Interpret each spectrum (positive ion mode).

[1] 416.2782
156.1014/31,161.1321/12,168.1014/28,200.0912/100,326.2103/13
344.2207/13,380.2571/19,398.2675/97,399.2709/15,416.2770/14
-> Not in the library, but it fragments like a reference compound (CCC(C)c1c(O)c(C(=O)C2C3C(C)CC(C)CC3C=CC2C2(C)OC2C)c(O)n1C) offset by -14.0157 = -CH2. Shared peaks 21, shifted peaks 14. Ion C25H38NO4+, neutral C25H37NO4. Probably one CH2 fewer (demethylated form or lower homolog); the site is not known. The link is tentative. tR 505 s.

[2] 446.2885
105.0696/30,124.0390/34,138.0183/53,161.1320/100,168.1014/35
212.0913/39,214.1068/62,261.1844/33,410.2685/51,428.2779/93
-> Composition C26H40NO5+; not identified further. Confidence 0.96. tR 508 s.

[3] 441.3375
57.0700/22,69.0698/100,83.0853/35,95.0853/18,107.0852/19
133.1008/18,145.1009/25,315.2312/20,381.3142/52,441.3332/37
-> Main product ions: 381.3142 C27H41O+, 69.0698 C5H9+. Composition C29H45O3+; not identified further. Confidence 0.99. tR 508 s.

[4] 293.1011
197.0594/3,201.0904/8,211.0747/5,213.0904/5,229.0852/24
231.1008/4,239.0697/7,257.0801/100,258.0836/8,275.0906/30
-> Fragments: 275.0906 C15H15O5+, 257.0801 C15H13O4+, 229.0852 C14H13O3+, 201.0904 C13H13O2+. Altenuene, C15H16O6, [M+H]+, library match (level 2). SMILES C1=C2c3cc(OC)cc(O)c3C(=O)OC2(C)CC(O)C1O. tR 509 s.

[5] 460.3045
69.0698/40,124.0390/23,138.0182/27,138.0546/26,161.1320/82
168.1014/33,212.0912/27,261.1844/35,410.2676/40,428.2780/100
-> Main product ions: 428.2780 C26H38NO4+, 161.1320 C12H17+, 69.0698 C5H9+. Likely formula C27H41NO5 ([M+H]+, ion C27H42NO5+). Confidence 0.95. tR 509 s.

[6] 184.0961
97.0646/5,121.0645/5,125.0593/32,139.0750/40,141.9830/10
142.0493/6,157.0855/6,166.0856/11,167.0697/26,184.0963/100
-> Composition C9H14NO3+; not identified further. Confidence 0.99. tR 510 s.
Candidates for C9H13NO3 [M+H]+, with the chance of each: 3-Aipta, CC(=O)C1=C(O)C(C(C)C)NC1=O (10%) | none of these (90%)

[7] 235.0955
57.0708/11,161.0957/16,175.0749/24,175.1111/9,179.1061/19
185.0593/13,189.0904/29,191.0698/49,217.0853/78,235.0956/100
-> Likely formula C13H14O4 ([M+H]+, ion C13H15O4+). Confidence 0.83. tR 510 s.

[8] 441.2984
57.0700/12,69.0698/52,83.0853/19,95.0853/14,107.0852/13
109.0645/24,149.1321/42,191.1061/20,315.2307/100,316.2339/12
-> Assigned ions: 315.2307 C21H31O2+, 149.1321 C11H17+, 109.0645 C7H9O+, 69.0698 C5H9+. Best ion formula, uncertain: C28H41O4+. Confidence 0.88. tR 511 s.

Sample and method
Species: Alternaria
Instrument: Q Exactive
Preparation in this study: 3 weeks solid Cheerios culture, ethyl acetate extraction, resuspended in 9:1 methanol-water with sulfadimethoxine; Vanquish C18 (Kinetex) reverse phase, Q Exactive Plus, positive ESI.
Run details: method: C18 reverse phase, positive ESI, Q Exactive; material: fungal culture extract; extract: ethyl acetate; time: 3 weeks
Dataset: Chemical and Genetic Fungal Diversity
Tags: LCMS, ALTERNARIA
Repository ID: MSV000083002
